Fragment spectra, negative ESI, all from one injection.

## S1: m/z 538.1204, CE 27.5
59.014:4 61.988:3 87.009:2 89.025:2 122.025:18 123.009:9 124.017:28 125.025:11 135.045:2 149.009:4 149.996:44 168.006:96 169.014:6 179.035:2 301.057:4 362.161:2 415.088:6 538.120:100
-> Best formula C23H25NO14 as [M-H]-; not identified further.
Assigned peaks: m/z 122.025 C6H4NO2-; m/z 124.017 C6H4O3-•; m/z 125.025 C6H5O3-; m/z 168.006 C7H4O5-•; m/z 169.014 C7H5O5-; m/z 301.057 C12H13O9-; m/z 415.088 C17H19O12-; m/z 538.120 precursor

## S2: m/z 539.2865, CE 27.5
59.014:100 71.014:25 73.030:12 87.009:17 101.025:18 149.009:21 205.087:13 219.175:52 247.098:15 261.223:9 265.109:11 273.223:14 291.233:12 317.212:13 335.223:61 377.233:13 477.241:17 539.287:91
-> C28H43O10-; most likely C28H44O10 as [M-H]-. No structure assigned.
Assigned peaks: m/z 59.014 C2H3O2-; m/z 71.014 C3H3O2-; m/z 73.030 C3H5O2-; m/z 87.009 C3H3O3-; m/z 101.025 C4H5O3-; m/z 149.009 C4H5O6-; m/z 205.087 C12H13O3-; m/z 219.175 C15H23O-; m/z 247.098 C14H15O4-; m/z 261.223 C18H29O-; m/z 265.109 C14H17O5-; m/z 273.223 C19H29O-; m/z 291.233 C19H31O2-; m/z 335.223 C20H31O4-; m/z 539.287 precursor

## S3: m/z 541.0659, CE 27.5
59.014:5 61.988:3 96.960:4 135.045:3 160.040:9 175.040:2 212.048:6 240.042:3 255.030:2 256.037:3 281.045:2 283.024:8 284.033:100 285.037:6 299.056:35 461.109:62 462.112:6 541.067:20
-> C22H21O14S-; most likely C22H22O14S as [M-H]-. No structure assigned.
Assigned peaks: m/z 59.014 C2H3O2-; m/z 284.033 C15H8O6-•; m/z 299.056 C16H11O6-; m/z 461.109 C22H21O11- loss of SO3; m/z 541.067 precursor

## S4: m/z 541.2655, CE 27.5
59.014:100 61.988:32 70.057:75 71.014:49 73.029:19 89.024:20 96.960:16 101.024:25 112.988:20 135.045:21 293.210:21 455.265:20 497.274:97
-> Composition C27H41O11-; not identified further.
Assigned peaks: m/z 59.014 C2H3O2-; m/z 71.014 C3H3O2-; m/z 73.029 C3H5O2-; m/z 89.024 C3H5O3-; m/z 101.024 C4H5O3-; m/z 112.988 C4HO4-; m/z 135.045 C8H7O2-; m/z 455.265 C24H39O8- loss of C3H2O3

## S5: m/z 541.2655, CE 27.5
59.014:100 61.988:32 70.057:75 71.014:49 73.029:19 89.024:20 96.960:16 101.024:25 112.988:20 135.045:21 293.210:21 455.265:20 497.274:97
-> Composition C27H41O11-; not identified further.
Assigned peaks: m/z 59.014 C2H3O2-; m/z 71.014 C3H3O2-; m/z 73.029 C3H5O2-; m/z 89.024 C3H5O3-; m/z 101.024 C4H5O3-; m/z 112.988 C4HO4-; m/z 135.045 C8H7O2-; m/z 455.265 C24H39O8- loss of C3H2O3

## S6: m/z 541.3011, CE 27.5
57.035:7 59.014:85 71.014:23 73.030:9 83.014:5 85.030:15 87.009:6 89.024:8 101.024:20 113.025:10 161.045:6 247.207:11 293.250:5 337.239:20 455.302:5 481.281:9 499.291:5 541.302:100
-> Composition C28H45O10-; not identified further.
Assigned peaks: m/z 57.035 C3H5O-; m/z 59.014 C2H3O2-; m/z 71.014 C3H3O2-; m/z 73.030 C3H5O2-; m/z 83.014 C4H3O2-; m/z 85.030 C4H5O2-; m/z 87.009 C3H3O3-; m/z 89.024 C3H5O3-; m/z 101.024 C4H5O3-; m/z 113.025 C5H5O3-; m/z 161.045 C6H9O5-; m/z 247.207 C17H27O-; m/z 293.250 C19H33O2-; m/z 337.239 C20H33O4-; m/z 455.302 C25H43O7- loss of C3H2O3; m/z 481.281 C26H41O8- loss of C2H4O2; m/z 541.302 precursor

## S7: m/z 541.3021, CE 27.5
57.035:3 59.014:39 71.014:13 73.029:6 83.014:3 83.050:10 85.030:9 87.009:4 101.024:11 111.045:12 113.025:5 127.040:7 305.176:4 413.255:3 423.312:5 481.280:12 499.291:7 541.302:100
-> Composition C28H45O10-; not identified further.
Assigned peaks: m/z 57.035 C3H5O-; m/z 59.014 C2H3O2-; m/z 71.014 C3H3O2-; m/z 73.029 C3H5O2-; m/z 83.014 C4H3O2-; m/z 83.050 C5H7O-; m/z 85.030 C4H5O2-; m/z 87.009 C3H3O3-; m/z 101.024 C4H5O3-; m/z 111.045 C6H7O2-; m/z 113.025 C5H5O3-; m/z 127.040 C6H7O3-; m/z 305.176 C18H25O4-; m/z 413.255 C22H37O7-; m/z 423.312 C25H43O5-; m/z 541.302 precursor

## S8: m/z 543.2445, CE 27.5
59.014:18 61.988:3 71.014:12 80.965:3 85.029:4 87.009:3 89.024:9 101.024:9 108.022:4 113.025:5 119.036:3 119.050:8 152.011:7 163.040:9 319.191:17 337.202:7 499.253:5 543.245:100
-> Composition C26H39O12-; not identified further.
Assigned peaks: m/z 59.014 C2H3O2-; m/z 71.014 C3H3O2-; m/z 85.029 C4H5O2-; m/z 87.009 C3H3O3-; m/z 89.024 C3H5O3-; m/z 101.024 C4H5O3-; m/z 108.022 C6H4O2-•; m/z 113.025 C5H5O3-; m/z 119.036 C4H7O4-; m/z 119.050 C8H7O-; m/z 152.011 C7H4O4-•; m/z 163.040 C9H7O3-; m/z 337.202 C19H29O5-; m/z 543.245 precursor

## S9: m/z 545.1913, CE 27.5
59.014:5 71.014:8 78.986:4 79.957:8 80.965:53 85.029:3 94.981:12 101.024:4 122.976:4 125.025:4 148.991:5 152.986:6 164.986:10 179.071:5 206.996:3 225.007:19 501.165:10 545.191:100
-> C21H37O14S-; most likely C21H38O14S as [M-H]-. No structure assigned.
Assigned peaks: m/z 59.014 C2H3O2-; m/z 71.014 C3H3O2-; m/z 78.986 CH3O2S-; m/z 80.965 HO3S-; m/z 85.029 C4H5O2-; m/z 94.981 CH3O3S-; m/z 101.024 C4H5O3-; m/z 122.976 C2H3O4S-; m/z 125.025 C6H5O3-; m/z 148.991 C4H5O4S-; m/z 152.986 C3H5O5S-; m/z 164.986 C4H5O5S-; m/z 206.996 C6H7O6S-; m/z 225.007 C6H9O7S-; m/z 501.165 C19H33O13S- loss of C2H4O; m/z 545.191 precursor

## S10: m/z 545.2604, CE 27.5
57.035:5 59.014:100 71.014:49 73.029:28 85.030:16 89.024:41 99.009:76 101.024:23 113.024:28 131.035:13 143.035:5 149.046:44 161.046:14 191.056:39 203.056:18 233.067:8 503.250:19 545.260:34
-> Composition C26H41O12-; not identified further.
Assigned peaks: m/z 57.035 C3H5O-; m/z 59.014 C2H3O2-; m/z 71.014 C3H3O2-; m/z 73.029 C3H5O2-; m/z 85.030 C4H5O2-; m/z 89.024 C3H5O3-; m/z 99.009 C4H3O3-; m/z 101.024 C4H5O3-; m/z 113.024 C5H5O3-; m/z 131.035 C5H7O4-; m/z 143.035 C6H7O4-; m/z 149.046 C5H9O5-; m/z 161.046 C6H9O5-; m/z 191.056 C7H11O6-; m/z 203.056 C8H11O6-; m/z 233.067 C9H13O7-; m/z 503.250 C24H39O11- loss of C2H2O; m/z 545.260 precursor

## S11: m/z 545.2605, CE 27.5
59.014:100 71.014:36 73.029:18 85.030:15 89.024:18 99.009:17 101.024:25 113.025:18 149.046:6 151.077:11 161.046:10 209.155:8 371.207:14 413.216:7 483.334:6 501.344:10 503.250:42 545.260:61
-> C26H41O12-; most likely C26H42O12 as [M-H]-. No structure assigned.
Ranked candidates for C26H42O12 [M-H]-: CC(=O)OCC1OC(OC(C)CCC2C(C)=CC(=O)CC2(C)C)C(OC2OCC(O)(CO)C2O)C(O)C1O (in silico), p=0.09; CC(=O)OC1C(OC(C)CCC2C(C)=CC(=O)CC2(C)C)OC(COC2OCC(O)(CO)C2O)C(O)C1O (in silico), p=0.04; something else, p=0.87
Assigned peaks: m/z 59.014 C2H3O2-; m/z 71.014 C3H3O2-; m/z 73.029 C3H5O2-; m/z 85.030 C4H5O2-; m/z 89.024 C3H5O3-; m/z 99.009 C4H3O3-; m/z 101.024 C4H5O3-; m/z 113.025 C5H5O3-; m/z 149.046 C5H9O5-; m/z 151.077 C9H11O2-; m/z 161.046 C6H9O5-; m/z 209.155 C13H21O2-; m/z 545.260 precursor

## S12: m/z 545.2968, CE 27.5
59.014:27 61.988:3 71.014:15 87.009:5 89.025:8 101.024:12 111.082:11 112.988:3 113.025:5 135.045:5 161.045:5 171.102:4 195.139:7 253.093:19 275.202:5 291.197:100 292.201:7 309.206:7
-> Composition C27H45O11-; not identified further.
Assigned peaks: m/z 59.014 C2H3O2-; m/z 71.014 C3H3O2-; m/z 87.009 C3H3O3-; m/z 89.025 C3H5O3-; m/z 101.024 C4H5O3-; m/z 111.082 C7H11O-; m/z 113.025 C5H5O3-; m/z 135.045 C8H7O2-; m/z 161.045 C6H9O5-; m/z 195.139 C12H19O2-; m/z 253.093 C9H17O8-; m/z 275.202 C18H27O2-; m/z 291.197 C18H27O3-

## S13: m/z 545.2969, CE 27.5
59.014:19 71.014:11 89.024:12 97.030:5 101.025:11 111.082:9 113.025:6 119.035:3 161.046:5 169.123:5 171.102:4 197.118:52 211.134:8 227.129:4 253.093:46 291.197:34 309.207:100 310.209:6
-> Composition C27H45O11-; not identified further.
Assigned peaks: m/z 59.014 C2H3O2-; m/z 71.014 C3H3O2-; m/z 89.024 C3H5O3-; m/z 97.030 C5H5O2-; m/z 101.025 C4H5O3-; m/z 111.082 C7H11O-; m/z 113.025 C5H5O3-; m/z 161.046 C6H9O5-; m/z 169.123 C10H17O2-; m/z 171.102 C9H15O3-; m/z 197.118 C11H17O3-; m/z 211.134 C12H19O3-; m/z 253.093 C9H17O8-; m/z 291.197 C18H27O3-; m/z 309.207 C18H29O4-

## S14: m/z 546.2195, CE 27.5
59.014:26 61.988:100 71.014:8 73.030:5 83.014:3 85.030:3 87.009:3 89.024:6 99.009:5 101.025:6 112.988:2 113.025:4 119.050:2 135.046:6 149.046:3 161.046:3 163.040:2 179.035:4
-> Best ion formula, uncertain: C24H36NO13-.
Assigned peaks: m/z 59.014 C2H3O2-; m/z 71.014 C3H3O2-; m/z 73.030 C3H5O2-; m/z 89.024 C3H5O3-; m/z 99.009 C4H3O3-; m/z 101.025 C4H5O3-; m/z 113.025 C5H5O3-; m/z 135.046 C8H7O2-

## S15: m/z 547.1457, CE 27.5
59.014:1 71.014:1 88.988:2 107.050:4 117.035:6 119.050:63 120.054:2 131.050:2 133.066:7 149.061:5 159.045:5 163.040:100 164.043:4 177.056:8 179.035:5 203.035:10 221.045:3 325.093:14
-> Level 4: C26H28O13 | [M-H]-.
Assigned peaks: m/z 107.050 C7H7O-; m/z 117.035 C8H5O-; m/z 119.050 C8H7O-; m/z 133.066 C9H9O-; m/z 149.061 C9H9O2-; m/z 159.045 C10H7O2-; m/z 163.040 C9H7O3-; m/z 177.056 C10H9O3-; m/z 179.035 C9H7O4-; m/z 203.035 C11H7O4-; m/z 325.093 C15H17O8-

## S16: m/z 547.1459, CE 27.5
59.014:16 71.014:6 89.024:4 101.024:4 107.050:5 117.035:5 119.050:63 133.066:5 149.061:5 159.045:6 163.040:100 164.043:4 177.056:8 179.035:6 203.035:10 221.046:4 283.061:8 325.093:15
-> C26H27O13- fits the precursor and fragments; [M-H]- of C26H28O13. Structure not assigned.
Assigned peaks: m/z 59.014 C2H3O2-; m/z 71.014 C3H3O2-; m/z 89.024 C3H5O3-; m/z 101.024 C4H5O3-; m/z 107.050 C7H7O-; m/z 117.035 C8H5O-; m/z 119.050 C8H7O-; m/z 133.066 C9H9O-; m/z 149.061 C9H9O2-; m/z 159.045 C10H7O2-; m/z 163.040 C9H7O3-; m/z 177.056 C10H9O3-; m/z 179.035 C9H7O4-; m/z 203.035 C11H7O4-; m/z 221.046 C11H9O5-; m/z 325.093 C15H17O8-

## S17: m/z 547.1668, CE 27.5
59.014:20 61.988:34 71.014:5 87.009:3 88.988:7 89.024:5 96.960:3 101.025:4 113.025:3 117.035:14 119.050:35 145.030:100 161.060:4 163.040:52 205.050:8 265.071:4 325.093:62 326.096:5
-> Composition C23H31O15-; not identified further.
Assigned peaks: m/z 59.014 C2H3O2-; m/z 71.014 C3H3O2-; m/z 88.988 C2HO4-; m/z 89.024 C3H5O3-; m/z 117.035 C8H5O-; m/z 119.050 C8H7O-; m/z 145.030 C9H5O2-; m/z 163.040 C9H7O3-; m/z 205.050 C11H9O4-

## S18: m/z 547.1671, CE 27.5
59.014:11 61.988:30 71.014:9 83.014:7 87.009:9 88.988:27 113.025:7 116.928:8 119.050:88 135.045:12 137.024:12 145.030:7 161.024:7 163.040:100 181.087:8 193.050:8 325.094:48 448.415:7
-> Composition C23H31O15-; not identified further.
Assigned peaks: m/z 59.014 C2H3O2-; m/z 71.014 C3H3O2-; m/z 83.014 C4H3O2-; m/z 87.009 C3H3O3-; m/z 88.988 C2HO4-; m/z 113.025 C5H5O3-; m/z 119.050 C8H7O-; m/z 135.045 C8H7O2-; m/z 137.024 C7H5O3-; m/z 145.030 C9H5O2-; m/z 161.024 C9H5O3-; m/z 163.040 C9H7O3-; m/z 181.087 C10H13O3-; m/z 193.050 C10H9O4-; m/z 325.094 C15H17O8-

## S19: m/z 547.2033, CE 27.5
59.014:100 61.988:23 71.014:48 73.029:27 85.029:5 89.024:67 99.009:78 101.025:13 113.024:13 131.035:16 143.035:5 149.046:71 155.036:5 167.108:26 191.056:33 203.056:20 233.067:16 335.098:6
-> Level 3: related to the [M-H]- ion of Phenylethanol + Hex-Pen, OCC1(O)COC(OCC2OC(OCCc3ccccc3)C(O)C(O)C2O)C1O, with +C5H8O4 (+132.0423 Da). That gives C24H36O14 ([M-H]-). Reads as a pentose added. The formula is firmer than the structure. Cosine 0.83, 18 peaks.
Assigned peaks: m/z 59.014 C2H3O2-; m/z 71.014 C3H3O2-; m/z 73.029 C3H5O2-; m/z 85.029 C4H5O2-; m/z 89.024 C3H5O3-; m/z 99.009 C4H3O3-; m/z 101.025 C4H5O3-; m/z 113.024 C5H5O3-; m/z 131.035 C5H7O4-; m/z 143.035 C6H7O4-; m/z 149.046 C5H9O5-; m/z 191.056 C7H11O6-; m/z 203.056 C8H11O6-; m/z 233.067 C9H13O7-

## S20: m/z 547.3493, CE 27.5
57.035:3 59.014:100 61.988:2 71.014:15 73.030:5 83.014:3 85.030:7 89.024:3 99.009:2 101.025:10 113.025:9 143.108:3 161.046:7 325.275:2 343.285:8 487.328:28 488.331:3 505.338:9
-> Composition C28H51O10-; not identified further.
Assigned peaks: m/z 59.014 C2H3O2-; m/z 71.014 C3H3O2-; m/z 73.030 C3H5O2-; m/z 85.030 C4H5O2-; m/z 101.025 C4H5O3-; m/z 113.025 C5H5O3-; m/z 161.046 C6H9O5-; m/z 487.328 C26H47O8- loss of C2H4O2; m/z 505.338 C26H49O9- loss of C2H2O

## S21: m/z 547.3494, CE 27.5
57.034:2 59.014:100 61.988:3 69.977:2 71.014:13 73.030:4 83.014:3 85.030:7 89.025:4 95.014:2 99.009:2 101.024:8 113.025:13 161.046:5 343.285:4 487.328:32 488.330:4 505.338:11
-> Composition C28H51O10-; not identified further.
Assigned peaks: m/z 59.014 C2H3O2-; m/z 71.014 C3H3O2-; m/z 85.030 C4H5O2-; m/z 89.025 C3H5O3-; m/z 101.024 C4H5O3-; m/z 113.025 C5H5O3-; m/z 161.046 C6H9O5-; m/z 487.328 C26H47O8- loss of C2H4O2; m/z 505.338 C26H49O9- loss of C2H2O

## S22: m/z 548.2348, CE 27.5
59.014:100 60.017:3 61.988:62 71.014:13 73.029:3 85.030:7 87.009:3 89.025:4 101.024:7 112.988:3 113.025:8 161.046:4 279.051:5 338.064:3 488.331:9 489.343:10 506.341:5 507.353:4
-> Best ion formula, uncertain: C24H38NO13-.
Assigned peaks: m/z 59.014 C2H3O2-; m/z 71.014 C3H3O2-; m/z 85.030 C4H5O2-; m/z 101.024 C4H5O3-; m/z 113.025 C5H5O3-; m/z 161.046 C6H9O5-; m/z 279.051 C13H11O7-

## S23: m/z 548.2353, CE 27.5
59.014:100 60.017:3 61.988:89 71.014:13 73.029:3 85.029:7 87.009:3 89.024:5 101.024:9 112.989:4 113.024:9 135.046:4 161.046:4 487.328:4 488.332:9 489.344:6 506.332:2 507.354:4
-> Best ion formula, uncertain: C24H38NO13-.
Assigned peaks: m/z 59.014 C2H3O2-; m/z 71.014 C3H3O2-; m/z 85.029 C4H5O2-; m/z 89.024 C3H5O3-; m/z 101.024 C4H5O3-; m/z 112.989 C4HO4-; m/z 113.024 C5H5O3-; m/z 135.046 C8H7O2-; m/z 161.046 C6H9O5-

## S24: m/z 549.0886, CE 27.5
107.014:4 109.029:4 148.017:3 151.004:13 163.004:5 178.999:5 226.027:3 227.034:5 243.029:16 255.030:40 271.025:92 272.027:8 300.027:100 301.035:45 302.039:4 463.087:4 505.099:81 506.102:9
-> C24H21O15-; most likely C24H22O15 as [M-H]-. No structure assigned.
Ranked candidates for C24H22O15 [M-H]-: Quercetin 3-O-malonylglucoside, O=C(O)CC(=O)OCC1OC(Oc2c(-c3ccc(O)c(O)c3)oc3cc(O)cc(O)c3c2=O)C(O)C(O)C1O, p=0.30; O=C(O)CC(=O)OC1C(Oc2c(-c3ccc(O)c(O)c3)oc3cc(O)cc(O)c3c2=O)OC(CO)C(O)C1O, p=0.08; O=C(O)CC(=O)OC1C(O)C(CO)OC(Oc2c(-c3ccc(O)c(O)c3)oc3cc(O)cc(O)c3c2=O)C1O, p=0.06; something else, p=0.56
Assigned peaks: m/z 300.027 C15H8O7-•; m/z 505.099 C23H21O13- loss of CO2

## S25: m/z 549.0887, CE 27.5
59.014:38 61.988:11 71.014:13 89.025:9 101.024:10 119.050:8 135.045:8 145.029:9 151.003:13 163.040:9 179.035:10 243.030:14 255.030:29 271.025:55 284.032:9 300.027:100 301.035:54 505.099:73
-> Composition C24H21O15-; not identified further.
Assigned peaks: m/z 59.014 C2H3O2-; m/z 71.014 C3H3O2-; m/z 89.025 C3H5O3-; m/z 101.024 C4H5O3-; m/z 119.050 C8H7O-; m/z 135.045 C8H7O2-; m/z 145.029 C9H5O2-; m/z 163.040 C9H7O3-; m/z 179.035 C9H7O4-; m/z 243.030 C13H7O5-; m/z 300.027 C15H8O7-•; m/z 505.099 C23H21O13- loss of CO2

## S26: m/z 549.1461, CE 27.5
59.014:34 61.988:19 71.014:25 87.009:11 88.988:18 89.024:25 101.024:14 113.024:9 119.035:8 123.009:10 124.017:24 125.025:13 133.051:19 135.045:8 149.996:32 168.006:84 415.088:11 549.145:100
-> Best ion formula, uncertain: C22H29O16-.
Assigned peaks: m/z 59.014 C2H3O2-; m/z 71.014 C3H3O2-; m/z 87.009 C3H3O3-; m/z 88.988 C2HO4-; m/z 89.024 C3H5O3-; m/z 101.024 C4H5O3-; m/z 113.024 C5H5O3-; m/z 119.035 C4H7O4-; m/z 124.017 C6H4O3-•; m/z 125.025 C6H5O3-; m/z 133.051 C5H9O4-; m/z 135.045 C8H7O2-; m/z 168.006 C7H4O5-•; m/z 415.088 C17H19O12-; m/z 549.145 precursor

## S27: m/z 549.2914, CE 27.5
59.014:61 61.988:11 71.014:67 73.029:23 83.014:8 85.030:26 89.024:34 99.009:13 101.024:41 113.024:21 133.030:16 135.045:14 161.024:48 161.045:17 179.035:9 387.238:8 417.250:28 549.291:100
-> Composition C26H45O12-; not identified further.
Assigned peaks: m/z 59.014 C2H3O2-; m/z 71.014 C3H3O2-; m/z 73.029 C3H5O2-; m/z 83.014 C4H3O2-; m/z 85.030 C4H5O2-; m/z 89.024 C3H5O3-; m/z 99.009 C4H3O3-; m/z 101.024 C4H5O3-; m/z 113.024 C5H5O3-; m/z 133.030 C8H5O2-; m/z 135.045 C8H7O2-; m/z 161.024 C9H5O3-; m/z 161.045 C6H9O5-; m/z 179.035 C9H7O4-; m/z 417.250 C21H37O8-; m/z 549.291 precursor

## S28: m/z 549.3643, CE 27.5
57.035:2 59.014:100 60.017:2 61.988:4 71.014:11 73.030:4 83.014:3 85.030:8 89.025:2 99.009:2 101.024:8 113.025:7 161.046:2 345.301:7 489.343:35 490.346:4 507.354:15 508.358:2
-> Composition C28H53O10-; not identified further.
Assigned peaks: m/z 59.014 C2H3O2-; m/z 71.014 C3H3O2-; m/z 73.030 C3H5O2-; m/z 85.030 C4H5O2-; m/z 101.024 C4H5O3-; m/z 113.025 C5H5O3-; m/z 345.301 C20H41O4-

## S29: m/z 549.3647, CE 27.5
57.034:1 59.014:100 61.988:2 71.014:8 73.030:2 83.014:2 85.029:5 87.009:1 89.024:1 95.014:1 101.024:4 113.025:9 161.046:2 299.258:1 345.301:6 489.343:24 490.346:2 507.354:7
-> Composition C28H53O10-; not identified further.
Assigned peaks: m/z 59.014 C2H3O2-; m/z 71.014 C3H3O2-; m/z 85.029 C4H5O2-; m/z 101.024 C4H5O3-; m/z 113.025 C5H5O3-; m/z 489.343 C26H49O8- loss of C2H4O2

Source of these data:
Study organism: Pterocarpus macrocarpus
Mass spectrometer: Q Exactive
Dataset: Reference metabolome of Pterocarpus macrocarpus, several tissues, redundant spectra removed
